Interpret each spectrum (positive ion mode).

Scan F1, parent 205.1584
54.070 (54)
81.070 (86) C6H9+
88.014 (51)
93.070 (59) C7H9+
105.070 (84) C8H9+
106.025 (66)
107.086 (63) C8H11+ (loss of C6H10O)
116.967 (67)
125.000 (59)
187.148 (100) C14H19+ (loss of H2O)
Call: Composition C14H21O+; not identified further. RT = 9.9 min Collision energy 40.
Possible structures (probability): 0.30 1-[2-(1-hydroxycyclohexyl)ethynyl]cyclohexan-1-ol, OC1(C#CC2(O)CCCCC2)CCCCC1 as [M+H-H2O]+; 0.14 tetradeca-9,13-dien-11-ynal, C=CC#CC=CCCCCCCCC=O as [M+H]+; 0.07 pentacyclo[7.3.1.14,12.02,7.06,11]tetradecan-1-ol, OC12CC3CC4C5CC(CC41)CC2C5C3 as [M+H]+; 0.49 none of these

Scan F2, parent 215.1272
81.070 (23) C6H9+
90.903 (28)
91.054 (31) C7H7+
105.070 (27) C8H9+
109.101 (24) C8H13+
133.102 (100) C10H13+ (loss of CH6O4)
149.940 (22)
151.112 (82) C10H15O+ (loss of CH2O2 + H2O)
179.107 (18) C11H15O2+ (loss of 2 H2O)
215.127 (26) C11H19O4+ (precursor)
Call: C11H19O4+; most likely C11H18O4 as [M+H]+. No structure assigned. RT = 9.9 min Collision energy 40.

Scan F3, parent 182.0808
56.942 (11)
91.054 (57) C7H7+ (loss of C2H5NO3)
95.049 (21) C6H7O+ (loss of C3H5NO2)
113.963 (36)
119.049 (32) C8H7O+ (loss of CH5NO2)
123.044 (53) C7H7O2+ (loss of C2H5NO)
131.974 (10)
136.076 (100) C8H10NO+ (loss of CH2O2)
147.044 (16) C9H7O2+ (loss of H2O + NH3)
165.054 (27) C9H9O3+ (loss of NH3)
Call: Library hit: Tyrosine; C9H11NO3; [M+H]+; NC(Cc1ccc(O)cc1)C(=O)O. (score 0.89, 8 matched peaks). RT = 10.0 min Collision energy 40.

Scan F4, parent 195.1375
72.937 (46)
79.054 (100) C6H7+
83.049 (40) C5H7O+
90.948 (18)
93.070 (79) C7H9+
107.085 (19) C8H11+ (loss of C4H8O2)
113.964 (57)
131.974 (65)
135.044 (29)
135.116 (46) C10H15+ (loss of C2H4O2)
Call: Composition C12H19O2+; not identified further. RT = 10.1 min Collision energy 40.
Possible structures for C12H18O2 [M+H]+ (probability): 0.09 Myrtenyl acetate, CC(=O)OCC1=CCC2CC1C2(C)C; 0.03 (2,6-dimethyl-6-bicyclo[3.1.1]hept-2-enyl)methyl acetate, CC(=O)OCC1(C)C2CC=C(C)C1C2; 0.88 none of these

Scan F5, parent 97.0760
56.050 (100) C3H6N+ (loss of C2H3N)
56.965 (7)
57.045 (5) C2H5N2+ (loss of C3H4)
97.076 (19) C5H9N2+ (precursor)
Call: Composition C5H9N2+; not identified further. RT = 10.3 min Collision energy 40.

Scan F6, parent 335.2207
55.018 (63) C3H3O+
69.070 (55) C5H9+
71.086 (96) C5H11+
81.070 (50) C6H9+
91.054 (100) C7H7+
105.070 (49) C8H9+
117.070 (60) C9H9+
131.086 (45) C10H11+
139.112 (44) C9H15O+
335.220 (49) C20H31O4+ (precursor)
Call: Composition C20H31O4+; not identified further. RT = 10.3 min Collision energy 40.

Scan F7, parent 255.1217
79.054 (6) C6H7+
93.070 (10) C7H9+
109.065 (8) C7H9O+
119.086 (5) C9H11+
121.065 (6) C8H9O+
131.086 (6) C10H11+
135.081 (91) C9H11O+
149.097 (19) C10H13O+
177.091 (10) C11H13O2+ (loss of C2H6O3)
195.101 (100) C11H15O3+ (loss of C2H4O2)
Call: C13H19O5+; most likely C13H18O5 as [M+H]+. No structure assigned. RT = 10.5 min Collision energy 40.
Possible structures for C13H18O5 [M+H]+ (probability): 0.26 3,4-dimethyl-5-carboxyethyl-2-furanbutanoic acid, Cc1c(CCCC(=O)O)oc(CCC(=O)O)c1C; 0.11 4-methyl-5-carboxyethyl-2-furanpentanoic acid, Cc1cc(CCCCC(=O)O)oc1CCC(=O)O; 0.09 CC1CCC2CC(=O)OC3OC4CCC1C23OO4; 0.05 CC12CCC3CCCC4CC(=O)OC(O1)C34OO2; 0.04 CC12OCCC3(CCCC4CC(=O)OCC43O1)O2; 0.45 none of these

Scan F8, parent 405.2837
67.054 (30) C5H7+
69.070 (31) C5H9+
79.054 (48) C6H7+
81.070 (66) C6H9+
93.070 (79) C7H9+
95.049 (20) C6H7O+
95.086 (68) C7H11+
121.100 (25) C9H13+
277.215 (100) C18H29O2+
295.227 (51) C18H31O3+
Call: C21H41O7+; most likely C21H40O7 as [M+H]+. No structure assigned. RT = 10.5 min Collision energy 40.

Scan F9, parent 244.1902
55.055 (28) C4H7+
69.070 (22) C5H9+
81.070 (30) C6H9+
83.086 (28) C6H11+
93.070 (15) C7H9+
95.086 (21) C7H11+
97.101 (14) C7H13+
107.086 (20) C8H11+
180.174 (24) C12H22N+ (loss of CH2O2 + H2O)
226.180 (100) C13H24NO2+ (loss of H2O)
Call: C13H26NO3+; most likely C13H25NO3 as [M+H]+. No structure assigned. Class: Fatty Acyls. RT = 10.6 min Collision energy 40.

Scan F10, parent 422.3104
55.054 (58) C4H7+
67.054 (83) C5H7+
69.070 (36) C5H9+
81.070 (100) C6H9+
95.085 (53) C7H11+
107.085 (35) C8H11+
277.216 (95) C18H29O2+
295.227 (80) C18H31O3+
369.263 (57) C21H37O5+ (loss of 2 H2O + NH3)
387.274 (73) C21H39O6+ (loss of H2O + NH3)
Call: C21H44NO7+; most likely C21H40O7 as [M+NH4]+. No structure assigned. RT = 10.6 min Collision energy 40.

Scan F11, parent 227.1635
57.070 (35) C4H9+
68.997 (5) C3HO2+
69.070 (4) C5H9+
84.960 (8)
125.096 (6) C8H13O+
153.091 (15) C9H13O2+ (loss of C4H10O)
209.154 (100) C13H21O2+ (loss of H2O)
210.156 (8)
Call: Composition C13H23O3+; not identified further. RT = 10.6 min Collision energy 40.

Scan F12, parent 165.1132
78.949 (5)
83.060 (8) C4H7N2+ (loss of C4H6N2)
92.867 (5)
107.061 (11) C6H7N2+ (loss of C2H6N2)
120.080 (5)
124.087 (100) C6H10N3+ (loss of C2H3N)
148.087 (9) C8H10N3+ (loss of NH3)
Call: Composition C8H13N4+; not identified further. RT = 10.7 min Collision energy 40.

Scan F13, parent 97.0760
56.050 (100) C3H6N+ (loss of C2H3N)
56.965 (7)
57.045 (5) C2H5N2+ (loss of C3H4)
97.076 (21) C5H9N2+ (precursor)
Call: Composition C5H9N2+; not identified further. RT = 10.7 min Collision energy 40.

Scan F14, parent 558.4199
59.049 (100) C3H7O+
117.091 (15) C6H13O2+
Call: [M+NH4]+ of C27H56O10: PPG (9), CC(O)COC(C)COC(C)COC(C)COC(C)COC(C)COC(C)COC(C)COC(C)CO. Class: Organooxygen compounds. RT = 10.7 min Collision energy 40.
Possible structures for C27H56O10 [M+NH4]+ (probability): 0.97 PPG (9), CC(O)COC(C)COC(C)COC(C)COC(C)COC(C)COC(C)COC(C)COC(C)CO; 0.03 none of these

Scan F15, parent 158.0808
55.935 (13)
62.024 (9) CH4NO2+ (loss of C6H8O)
69.070 (100) C5H9+ (loss of C2H3NO3)
71.073 (7)
86.097 (69) C5H12N+ (loss of C2O3)
112.076 (66) C6H10NO+ (loss of CH2O2)
130.086 (57) C6H12NO2+ (loss of CO)
Call: C7H12NO3+; most likely C7H11NO3 as [M+H]+. No structure assigned. Class: Carboxylic acids and derivatives. RT = 10.9 min Collision energy 40.
Possible structures for C7H11NO3 [M+H]+ (probability): 0.08 4-butan-2-yl-1,3-oxazolidine-2,5-dione, CCC(C)C1NC(=O)OC1=O; 0.06 4-tert-butyl-1,3-oxazolidine-2,5-dione, CC(C)(C)C1NC(=O)OC1=O; 0.86 none of these

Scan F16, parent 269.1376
93.070 (5) C7H9+
107.086 (10) C8H11+
123.081 (5) C8H11O+
135.081 (5) C9H11O+
145.101 (5) C11H13+
149.096 (70) C10H13O+
163.111 (5) C11H15O+
191.106 (5) C12H15O2+ (loss of C2H6O3)
209.117 (100) C12H17O3+ (loss of C2H4O2)
251.128 (13) C14H19O4+ (loss of H2O)
Call: Composition C14H21O5+; not identified further. RT = 10.9 min Collision energy 40.

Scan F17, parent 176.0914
69.070 (50) C5H9+
86.097 (100) C5H12N+ (loss of C2H2O4)
112.076 (30) C6H10NO+ (loss of CH2O2 + H2O)
130.086 (87) C6H12NO2+ (loss of CH2O2)
146.962 (14)
Call: C7H14NO4+; most likely C7H13NO4 as [M+H]+. No structure assigned. Class: Carboxylic acids and derivatives. RT = 10.9 min Collision energy 40.

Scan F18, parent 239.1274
54.055 (8)
105.034 (100) C7H5O+
163.075 (16) C10H11O2+ (loss of C3H8O2)
209.047 (8)
Call: Composition C13H19O4+; not identified further. Class: Benzene and substituted derivatives. RT = 10.9 min Collision energy 40.
Possible structures for C13H18O4 [M+H]+ (probability): 0.12 2-(2-hydroxypropoxy)propyl benzoate, CC(O)COC(C)COC(=O)c1ccccc1; 0.05 2-(1-hydroxypropan-2-yloxy)propyl benzoate, CC(CO)OC(C)COC(=O)c1ccccc1; 0.03 1-(2-hydroxypropoxy)propan-2-yl benzoate, CC(O)COCC(C)OC(=O)c1ccccc1; 0.80 none of these

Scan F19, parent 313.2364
55.055 (44) C4H7+
67.054 (68) C5H7+
69.070 (45) C5H9+
71.086 (36) C5H11+
79.054 (42) C6H7+
81.070 (83) C6H9+
93.070 (64) C7H9+
95.086 (44) C7H11+
277.216 (44) C18H29O2+ (loss of 2 H2O)
295.226 (100) C18H31O3+ (loss of H2O)
Call: Composition C18H33O4+; not identified further. RT = 11.0 min Collision energy 40.

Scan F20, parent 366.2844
57.034 (100) C3H5O+
59.050 (19) C3H7O+
92.076 (13)
99.080 (9) C6H11O+
157.122 (21) C9H17O2+
255.879 (10)
320.264 (9)
Call: C18H40NO6+; most likely C18H36O6 as [M+NH4]+. No structure assigned. RT = 11.0 min Collision energy 40.
Possible structures for C18H36O6 [M+NH4]+ (probability): 0.38 C=CCOCC(C)OCC(C)OCC(C)OCC(C)OCC(C)O; 0.17 C=CCOC(C)COC(C)COC(C)COC(C)COC(C)CO; 0.16 CC1COC(C)COC(C)COC(C)COC(C)COC(C)CO1; 0.29 none of these

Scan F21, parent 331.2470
55.055 (58) C4H7+
67.054 (29) C5H7+
69.070 (85) C5H9+
79.054 (29) C6H7+
81.070 (78) C6H9+
93.070 (35) C7H9+
95.086 (87) C7H11+
113.096 (31) C7H13O+
121.101 (30) C9H13+
295.227 (100) C18H31O3+ (loss of 2 H2O)
Call: C18H35O5+; most likely C18H34O5 as [M+H]+. No structure assigned. RT = 11.0 min Collision energy 40.

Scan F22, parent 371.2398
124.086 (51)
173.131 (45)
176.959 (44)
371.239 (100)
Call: Composition C18H36NaO6+; not identified further. This ion alone may not settle the call. RT = 11.0 min Collision energy 40.

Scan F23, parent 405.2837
55.055 (39) C4H7+
67.054 (46) C5H7+
69.070 (46) C5H9+
79.054 (36) C6H7+
81.070 (65) C6H9+
93.070 (58) C7H9+
95.086 (61) C7H11+
121.101 (35) C9H13+
165.127 (29) C11H17O+
277.216 (100) C18H29O2+
Call: C21H41O7+; most likely C21H40O7 as [M+H]+. No structure assigned. Class: Fatty Acyls. RT = 11.1 min Collision energy 40.

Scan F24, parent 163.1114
107.049 (100) C7H7O+ (loss of C4H8)
108.052 (4)
135.081 (23) C9H11O+ (loss of C2H4)
163.112 (9) C11H15O+ (precursor)
Call: Composition C11H15O+; not identified further. RT = 11.1 min Collision energy 40.

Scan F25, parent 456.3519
57.070 (16) C4H9+
59.049 (100) C3H7O+
89.060 (18) C4H9O2+
103.076 (11) C5H11O2+
159.139 (11) C9H19O2+
245.041 (10)
Call: C22H50NO8+; most likely C22H46O8 as [M+NH4]+. No structure assigned. Class: Organooxygen compounds. RT = 11.2 min Collision energy 40.

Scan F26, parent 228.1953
55.055 (45) C4H7+
67.054 (74) C5H7+
69.070 (27) C5H9+
81.070 (66) C6H9+
83.086 (28) C6H11+
93.070 (13) C7H9+
95.086 (100) C7H11+
97.101 (15) C7H13+
109.101 (42) C8H13+
175.147 (21) C13H19+ (loss of 2 H2O + NH3)
Call: Composition C13H26NO2+; not identified further. RT = 11.3 min Collision energy 40.

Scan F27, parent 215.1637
57.070 (100) C4H9+
81.070 (8) C6H9+
83.086 (6) C6H11+
92.904 (6)
95.086 (7) C7H11+
151.940 (24)
155.143 (22) C10H19O+ (loss of C2H4O2)
169.951 (5)
197.153 (8) C12H21O2+ (loss of H2O)
Call: C12H23O3+; most likely C12H22O3 as [M+H]+. No structure assigned. RT = 11.3 min Collision energy 40.

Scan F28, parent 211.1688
55.055 (65) C4H7+
67.055 (76) C5H7+
69.070 (19) C5H9+
79.054 (25) C6H7+
81.070 (79) C6H9+
83.085 (14) C6H11+
88.953 (95)
93.070 (21) C7H9+
95.086 (100) C7H11+
109.101 (23) C8H13+
Call: Composition C13H23O2+; not identified further. RT = 11.3 min Collision energy 40.

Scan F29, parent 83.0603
56.050 (46) C3H6N+ (loss of HCN)
74.096 (10)
81.113 (9)
83.060 (100) C4H7N2+ (precursor)
Call: C4H7N2+; most likely C4H6N2 as [M+H]+. No structure assigned. RT = 11.4 min Collision energy 40.
Possible structures for C4H6N2 [M+H]+ (probability): 0.27 Fomepizole, Cc1cn[nH]c1; 0.03 1H-pyrrol-2-amine, Nc1ccc[nH]1; 0.03 4-methylimidazole, Cc1cnc[nH]1; 0.67 none of these

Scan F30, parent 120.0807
91.054 (6) C7H7+ (loss of CH3N)
93.070 (12) C7H9+ (loss of HCN)
95.049 (4)
103.054 (56) C8H7+ (loss of NH3)
120.081 (100) C8H10N+ (precursor)
Call: Composition C8H10N+; not identified further. RT = 11.4 min Collision energy 40.

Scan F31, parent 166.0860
84.960 (44)
102.971 (7)
103.054 (12) C8H7+ (loss of CH5NO2)
120.081 (100) C8H10N+ (loss of CH2O2)
121.084 (5)
Call: C9H12NO2+; most likely C9H11NO2 as [M+H]+. No structure assigned. RT = 11.5 min Collision energy 40.
Possible structures for C9H11NO2 [M+H]+ (probability): 0.42 Phenylalanine, NC(Cc1ccccc1)C(=O)O; 0.58 none of these

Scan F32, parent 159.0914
55.935 (9)
115.054 (17) C9H7+ (loss of CH4N2)
117.058 (18) C8H7N+•
130.065 (27) C9H8N+ (loss of CH3N)
132.081 (100) C9H10N+ (loss of HCN)
142.065 (18) C10H8N+ (loss of NH3)
159.092 (90) C10H11N2+ (precursor)
Call: Composition C10H11N2+; not identified further. RT = 11.5 min Collision energy 40.

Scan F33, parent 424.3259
56.965 (5)
57.034 (100) C3H5O+
59.049 (35) C3H7O+
64.087 (4)
73.989 (4)
77.031 (5)
99.080 (5) C6H11O+
115.076 (5) C6H11O2+
157.122 (18) C9H17O2+
261.054 (7)
Call: C21H46NO7+; most likely C21H42O7 as [M+NH4]+. No structure assigned. Class: Organooxygen compounds. RT = 11.5 min Collision energy 40.
Possible structures for C21H42O7 [M+NH4]+ (probability): 0.48 C=CCOCC(C)OCC(C)OCC(C)OCC(C)OCC(C)OCC(C)O; 0.04 C=CCOC(C)COC(C)COC(C)COC(C)COC(C)COC(C)CO (in silico); 0.48 none of these

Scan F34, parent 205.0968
118.065 (72) C8H8N+ (*c1c[nH]c2ccccc12)
130.065 (5) C9H8N+ indolylmethyl (quinolinium)
132.080 (17) C9H10N+ (*Cc1c[nH]c2ccccc12)
142.065 (5) C10H8N+ (loss of CH5NO2)
143.073 (10)
144.081 (26) C10H10N+ (loss of CH3NO2)
146.060 (100) C9H8NO+ (loss of C2H5NO)
159.092 (9) C10H11N2+ tryptophan immonium
170.060 (12) C11H8NO+ (loss of H2O + NH3)
188.070 (78) C11H10NO2+ (loss of NH3)
Call: [M+H]+, C11H12N2O2, c1cccc2c(CC(N)C(=O)O)c[nH]c12, Tryptophan [level 2]. RT = 11.5 min Collision energy 40.

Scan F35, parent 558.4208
55.055 (11) C4H7+
57.070 (69) C4H9+
59.049 (100) C3H7O+
87.044 (15) C4H7O2+
89.060 (47) C4H9O2+
101.096 (18) C6H13O+
103.075 (11) C5H11O2+
145.123 (11) C8H17O2+
159.138 (17) C9H19O2+
226.259 (9)
Call: C27H60NO10+; most likely C27H56O10 as [M+NH4]+. No structure assigned. Class: Organooxygen compounds. RT = 11.5 min Collision energy 40.

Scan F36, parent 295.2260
55.055 (59) C4H7+
67.054 (100) C5H7+
71.086 (31) C5H11+
79.054 (39) C6H7+
81.070 (64) C6H9+
91.054 (28) C7H7+
93.070 (49) C7H9+
95.086 (47) C7H11+
277.215 (56) C18H29O2+ (loss of H2O)
295.227 (90) C18H31O3+ (precursor)
Call: Composition C18H31O3+; not identified further. RT = 11.7 min Collision energy 40.

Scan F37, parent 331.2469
55.055 (81) C4H7+
67.054 (100) C5H7+
69.070 (70) C5H9+
81.070 (67) C6H9+
85.101 (56) C6H13+
93.070 (70) C7H9+
95.086 (81) C7H11+
113.096 (59) C7H13O+
121.101 (69) C9H13+
295.227 (91) C18H31O3+ (loss of 2 H2O)
Call: C18H35O5+; most likely C18H34O5 as [M+H]+. No structure assigned. RT = 11.7 min Collision energy 40.

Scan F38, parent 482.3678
57.034 (100) C3H5O+
59.049 (43) C3H7O+
81.070 (6) C6H9+
99.080 (12) C6H11O+
157.122 (25) C9H17O2+
Call: C24H52NO8+; most likely C24H48O8 as [M+NH4]+. No structure assigned. RT = 11.9 min Collision energy 40.
Possible structures for C24H48O8 [M+NH4]+ (probability): 0.22 C=CCOCC(C)OCC(C)OCC(C)OCC(C)OCC(C)OCC(C)OCC(C)O (in silico); 0.78 none of these

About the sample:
Sample origin: Canis lupus familiaris
Instrument: Thermo Q Exactive Orbitrap
Material: serum
Sample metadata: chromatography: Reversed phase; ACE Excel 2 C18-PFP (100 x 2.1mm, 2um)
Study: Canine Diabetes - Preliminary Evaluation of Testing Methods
